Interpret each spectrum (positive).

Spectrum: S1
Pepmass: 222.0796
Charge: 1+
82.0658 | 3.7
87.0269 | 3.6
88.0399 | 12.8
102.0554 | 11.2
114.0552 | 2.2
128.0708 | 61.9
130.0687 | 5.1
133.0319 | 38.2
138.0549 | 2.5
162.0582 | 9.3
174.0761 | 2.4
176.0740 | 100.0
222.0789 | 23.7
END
C8H16NO4S+; most likely C8H15NO4S as [M+H]+. No structure assigned. Likely class: Carboxylic acids and derivatives. RT = 0.4 min.
Fragment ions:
- m/z 222.0789 C8H16NO4S+ precursor
- m/z 176.0740 C7H14NO2S+
- m/z 162.0582 C6H12NO2S+
- m/z 133.0319 C5H9O2S+
- m/z 130.0687 C6H12NS+
- m/z 128.0708 C6H10NO2+
- m/z 102.0554 C4H8NO2+
- m/z 88.0399 C3H6NO2+
Ranked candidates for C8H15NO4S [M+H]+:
- 2-(1-carboxyethylamino)-4-methylsulfanylbutanoic acid, CSCCC(NC(C)C(=O)O)C(=O)O (0.50)
- not listed (0.50)

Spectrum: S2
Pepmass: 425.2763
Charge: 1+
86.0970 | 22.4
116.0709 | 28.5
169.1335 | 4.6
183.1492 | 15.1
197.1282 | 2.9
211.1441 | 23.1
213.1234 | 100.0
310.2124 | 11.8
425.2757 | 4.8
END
C21H37N4O5+; most likely C21H36N4O5 as [M+H]+. No structure assigned. RT = 0.4 min.
Fragment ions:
- m/z 425.2757 C21H37N4O5+ precursor
- m/z 310.2124 C16H28N3O3+
- m/z 213.1234 C10H17N2O3+
- m/z 211.1441 C11H19N2O2+
- m/z 183.1492 C10H19N2O+
- m/z 169.1335 C9H17N2O+
- m/z 116.0709 C5H10NO2+
- m/z 86.0970 C5H12N+
Ranked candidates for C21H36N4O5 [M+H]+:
- CC(C)CC(N)C(=O)NC(C(=O)N1CCCC1C(=O)N1CCCC1C(=O)O)C(C)C (0.06)
- CC(C)CC(NC(=O)C(N)C(C)C)C(=O)N1CCCC1C(=O)N1CCCC1C(=O)O (in silico) (0.05)
- CCC(C)C(NC(=O)C(N)C(C)C)C(=O)N1CCCC1C(=O)N1CCCC1C(=O)O (in silico) (0.03)
- not listed (0.86)

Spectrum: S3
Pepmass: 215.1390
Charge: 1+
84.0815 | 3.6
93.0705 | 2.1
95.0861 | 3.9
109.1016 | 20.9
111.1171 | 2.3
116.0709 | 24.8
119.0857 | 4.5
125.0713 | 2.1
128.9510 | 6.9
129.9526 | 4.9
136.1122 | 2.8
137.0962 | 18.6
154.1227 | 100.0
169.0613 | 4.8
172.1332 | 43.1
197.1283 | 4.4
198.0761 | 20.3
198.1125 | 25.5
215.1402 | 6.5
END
Tentative composition C10H19N2O3+. RT = 0.4 min.
Fragment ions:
- m/z 215.1402 C10H19N2O3+ precursor
- m/z 198.1125 C10H16NO3+
- m/z 197.1283 C10H17N2O2+
- m/z 172.1332 C9H18NO2+
- m/z 154.1227 C9H16NO+
- m/z 137.0962 C9H13O+
- m/z 119.0857 C9H11+
- m/z 116.0709 C5H10NO2+
- m/z 109.1016 C8H13+

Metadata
Organism or sample type: Mus musculus
Instrument: Q Exactive
Preparation in this study: Fecal pellets extracted with methanol-water (4:1), sulfadimethoxine internal standard; reverse-phase C18 microflow LC-MS, Q Exactive, ESI positive.
This injection: material: feces; method: C18 reverse phase, ESI positive, Q Exactive, microflow; health: healthy; diet phase: returned to normal diet; treatment: iron-deficient diet; time: day 33; extract: methanol-water (4:1)
Data set: 09182020 Mouse diet study microflow
